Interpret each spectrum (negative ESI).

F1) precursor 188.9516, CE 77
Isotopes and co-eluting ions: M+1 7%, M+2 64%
59.014,2% / 115.048,2% / 144.962,100% C6H3Cl2- / 188.951,4% C7H3Cl2O2- precursor
Call: Ion C7H3Cl2O2-, likely [M-H]- of C7H4Cl2O2; structure open. Class: Benzene and substituted derivatives. Estimated probability 0.97. tR 1.9 min.
Ranked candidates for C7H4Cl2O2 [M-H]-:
- 2,4-Dichlorobenzoic acid, O=C(O)c1ccc(Cl)cc1Cl: 44%
- 2,6-dichlorobenzoic acid, O=C(O)c1c(Cl)cccc1Cl: 11%
- 3,4-dichlorobenzoic acid, O=C(O)c1ccc(Cl)c(Cl)c1: 6%
- 2,5-dichlorobenzoic acid, O=C(O)c1cc(Cl)ccc1Cl: 6%
- 2,3-dichlorobenzoic acid, O=C(O)c1cccc(Cl)c1Cl: 4%
- other: 29%

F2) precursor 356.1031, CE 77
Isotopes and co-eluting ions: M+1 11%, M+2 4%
59.014,18% C2H3O2- / 61.988,13% / 107.036,3% / 134.047,100% C5H4N5- / 296.082,3%
Call: Composition C13H18N5O5S-; not identified further. Estimated probability 0.92. tR 1.9 min.

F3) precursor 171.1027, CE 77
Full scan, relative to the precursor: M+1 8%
41.003,4% C2HO- / 41.999,8% / 57.035,6% C3H5O- / 59.014,22% C2H3O2- / 61.988,5% / 66.926,4% / 71.050,11% C4H7O- / 83.050,8% C5H7O- / 89.024,31% C3H5O3- / 94.981,4% / 96.960,14% / 99.082,14% C6H11O- / 103.110,3% / 122.063,4% / 127.077,4% C7H11O2- / 127.113,37% C8H15O- / 153.092,12% C9H13O2- / 171.103,100% C9H15O3- precursor
Call: Composition C9H15O3-; not identified further. Estimated probability 1.00. tR 1.9 min.

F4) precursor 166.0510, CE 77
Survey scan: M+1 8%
65.003,3% C4HO- / 79.019,4% C5H3O- / 108.046,77% C6H6NO- / 120.045,3% C7H6NO- / 136.040,11% C7H6NO2- / 138.056,100% C7H8NO2- / 166.051,77% C8H8NO3- precursor
Call: [M-H]-, C8H9NO3, c1(CO)cnc(C)c(O)c1C=O, Pyridoxal [level 2]. tR 1.9 min.

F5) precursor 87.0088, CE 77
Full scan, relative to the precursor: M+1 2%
41.003,15% C2HO- / 41.999,1% / 44.998,2% CHO2- / 59.014,2% C2H3O2- / 72.993,3% C2HO3- / 87.009,100% C3H3O3- precursor
Call: Composition C3H3O3-; not identified further. Estimated probability 1.00. tR 1.9 min.

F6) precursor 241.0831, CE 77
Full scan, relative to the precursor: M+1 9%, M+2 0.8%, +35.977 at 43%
59.014,75% C2H3O2- / 61.988,39% / 79.957,17% / 125.036,15% C5H5N2O2- / 141.067,16% C6H9N2O2- / 151.052,38% C7H7N2O2- / 159.102,10% / 184.002,12% / 195.779,9% / 197.155,29% / 241.084,100% C10H13N2O5- precursor
Call: Composition C10H13N2O5-; not identified further. Class: Pyrimidine nucleosides. Estimated probability 1.00. tR 1.9 min.

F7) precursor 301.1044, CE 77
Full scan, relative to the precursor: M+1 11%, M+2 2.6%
53.035,4% / 55.924,5% / 59.014,100% C2H3O2- / 61.988,17% / 79.041,5% C2H7O3- / 241.083,52% C10H13N2O5-
Call: Composition C12H17N2O7-; not identified further. Estimated probability 1.00. tR 1.9 min.

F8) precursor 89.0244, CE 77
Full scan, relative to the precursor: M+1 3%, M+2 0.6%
41.003,8% C2HO- / 43.019,19% C2H3O- / 44.998,4% CHO2- / 46.033,1% / 58.006,2% / 59.014,10% C2H3O2- / 71.014,18% C3H3O2- / 72.993,2% C2HO3- / 87.009,1% / 89.024,100% C3H5O3- precursor
Call: Composition C3H5O3-; not identified further. Class: Organooxygen compounds. Estimated probability 1.00. tR 1.9 min.

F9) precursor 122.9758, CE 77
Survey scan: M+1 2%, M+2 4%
64.970,2% / 79.957,91% / 94.981,42% CH3O3S- / 122.976,100% C2H3O4S- precursor
Call: Ion C2H3O4S-, likely [M-H]- of C2H4O4S; structure open. Class: Organic sulfonic acids and derivatives. Estimated probability 1.00. tR 1.9 min.
Ranked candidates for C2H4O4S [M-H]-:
- Sulfoacetaldehyde, O=CCS(=O)(=O)O: 48%
- oxirane-2-sulfonic acid, O=S(=O)(O)C1CO1: 4%
- other: 48%

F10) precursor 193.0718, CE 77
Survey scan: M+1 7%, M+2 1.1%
52.948,2% / 59.014,100% C2H3O2- / 61.988,3% / 76.970,4% / 77.104,2% / 111.020,41% / 121.029,2% / 126.064,2% / 132.996,4% / 135.076,3% / 146.863,9% / 148.956,4% / 149.061,3% / 163.028,18% / 176.023,8%
Call: Composition C7H13O6-; not identified further. Estimated probability 0.99. tR 1.9 min.

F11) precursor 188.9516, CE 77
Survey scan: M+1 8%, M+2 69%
49.921,3% / 59.014,3% / 103.004,5% / 103.969,4% / 125.132,3% / 144.962,100% C6H3Cl2- / 188.952,4% C7H3Cl2O2- precursor
Call: Ion C7H3Cl2O2-, likely [M-H]- of C7H4Cl2O2; structure open. Estimated probability 0.98. tR 1.9 min.
Ranked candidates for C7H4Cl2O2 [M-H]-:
- 2,4-Dichlorobenzoic acid, O=C(O)c1ccc(Cl)cc1Cl: 21%
- 3,4-dichlorobenzoic acid, O=C(O)c1ccc(Cl)c(Cl)c1: 9%
- 2,5-dichlorobenzoic acid, O=C(O)c1cc(Cl)ccc1Cl: 7%
- 2,6-dichlorobenzoic acid, O=C(O)c1c(Cl)cccc1Cl: 5%
- 2,3-dichlorobenzoic acid, O=C(O)c1cccc(Cl)c1Cl: 4%
- other: 54%

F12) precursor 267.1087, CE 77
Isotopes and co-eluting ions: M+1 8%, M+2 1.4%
51.955,2% / 59.014,97% C2H3O2- / 61.988,8% / 71.014,5% C3H3O2- / 85.030,3% / 87.045,2% / 89.024,15% C3H5O3- / 91.040,100% C3H7O3- / 247.287,2%
Call: Ion formula probably C10H19O8-. Estimated probability 0.67. tR 1.9 min.

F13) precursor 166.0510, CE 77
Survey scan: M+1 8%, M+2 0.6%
41.998,2% / 65.003,2% C4HO- / 79.019,4% C5H3O- / 85.041,2% / 92.051,2% C6H6N- / 108.046,75% C6H6NO- / 120.046,3% C7H6NO- / 136.040,11% C7H6NO2- / 138.056,100% C7H8NO2- / 166.051,76% C8H8NO3- precursor
Call: Level 2: Pyridoxal | C8H9NO3 | [M-H]- | Cc1ncc(CO)c(C=O)c1O No standard was run, so an isomer is possible. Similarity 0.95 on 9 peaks. tR 1.9 min.

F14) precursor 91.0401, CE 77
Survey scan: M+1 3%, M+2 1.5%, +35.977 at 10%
44.998,32% CHO2- / 47.032,3% / 58.006,17% / 59.014,100% C2H3O2- / 69.937,3% / 71.014,12% / 72.993,16% / 74.887,3% / 89.024,27% / 91.040,28% C3H7O3- precursor
Call: Composition C3H7O3-; not identified further. Class: Organooxygen compounds. Estimated probability 1.00. tR 1.9 min.

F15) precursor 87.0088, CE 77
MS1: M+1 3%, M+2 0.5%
41.003,16% C2HO- / 41.999,1% / 44.998,1% CHO2- / 59.014,2% C2H3O2- / 72.993,4% C2HO3- / 87.009,100% C3H3O3- precursor
Call: Composition C3H3O3-; not identified further. Estimated probability 1.00. tR 2.0 min.

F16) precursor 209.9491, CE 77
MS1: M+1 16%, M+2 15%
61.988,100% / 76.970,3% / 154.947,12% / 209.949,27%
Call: Unknown. tR 2.0 min.

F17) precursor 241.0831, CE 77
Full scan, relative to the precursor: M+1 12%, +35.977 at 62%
59.014,28% C2H3O2- / 61.988,8% / 71.990,5% / 76.970,4% / 79.957,5% / 114.967,4% / 124.040,5% C6H6NO2- / 125.036,14% C5H5N2O2- / 151.052,43% C7H7N2O2- / 154.948,13% / 172.958,8% / 180.085,4% / 181.160,5% / 197.155,17% / 225.150,6% / 241.083,100% C10H13N2O5- precursor
Call: Composition C10H13N2O5-; not identified further. Class: Pyrimidine nucleosides. Estimated probability 1.00. tR 2.0 min.

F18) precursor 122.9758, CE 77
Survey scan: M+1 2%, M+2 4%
44.998,2% / 59.014,2% / 64.970,2% / 79.957,94% / 94.981,44% CH3O3S- / 122.976,100% C2H3O4S- precursor
Call: Ion C2H3O4S-, likely [M-H]- of C2H4O4S; structure open. Class: Organic sulfonic acids and derivatives. Estimated probability 1.00. tR 2.0 min.
Ranked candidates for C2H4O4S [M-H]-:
- Sulfoacetaldehyde, O=CCS(=O)(=O)O: 48%
- oxirane-2-sulfonic acid, O=S(=O)(O)C1CO1: 4%
- other: 48%

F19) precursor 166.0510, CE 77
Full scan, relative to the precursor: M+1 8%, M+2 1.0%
41.999,3% / 65.003,2% C4HO- / 79.019,5% C5H3O- / 85.041,3% / 92.051,3% C6H6N- / 97.041,3% / 108.046,79% C6H6NO- / 120.046,4% C7H6NO- / 136.040,9% C7H6NO2- / 138.056,100% C7H8NO2- / 166.051,69% C8H8NO3- precursor
Call: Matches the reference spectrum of Pyridoxal. Formula C8H9NO3, ion [M-H]-, structure Cc1ncc(CO)c(C=O)c1O. (Pyridines and derivatives). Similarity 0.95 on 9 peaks. tR 2.0 min.

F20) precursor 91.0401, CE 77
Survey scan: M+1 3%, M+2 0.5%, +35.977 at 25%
44.998,27% CHO2- / 58.006,14% / 59.014,100% C2H3O2- / 71.014,12% / 72.993,13% / 89.024,29% / 91.040,26% C3H7O3- precursor
Call: Composition C3H7O3-; not identified further. Class: Organooxygen compounds. Estimated probability 1.00. tR 2.0 min.

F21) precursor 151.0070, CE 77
59.014,22% C2H3O2- / 60.975,10% CHOS- / 76.970,26% CHO2S- / 78.986,3% / 94.981,5% CH3O3S- / 132.996,100% C4H5O3S- / 151.007,5% C4H7O4S- precursor
Call: Composition C4H7O4S-; not identified further. Estimated probability 0.97. tR 2.0 min.

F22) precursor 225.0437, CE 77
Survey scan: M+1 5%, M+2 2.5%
60.975,15% CHOS- / 76.970,8% CHO2S- / 132.996,100% C4H5O3S- / 207.033,5% C7H11O5S- / 225.044,7% C7H13O6S- precursor
Call: Ion C7H13O6S-, likely [M-H]- of C7H14O6S; structure open. Estimated probability 0.84. tR 2.0 min.

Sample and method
Sample origin: Mus musculus
Acquired on: Thermo orbitrap exploris 240
Material: differentiated brown adipocytes
Time: 6 h
Treatment: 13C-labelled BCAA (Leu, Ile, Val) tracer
Genotype: MBC knockout
Run details: chromatography: HILIC; ACQUITY UPLC BEH Amide (100 × 2.1mm, 1.7um); Cell
Dataset: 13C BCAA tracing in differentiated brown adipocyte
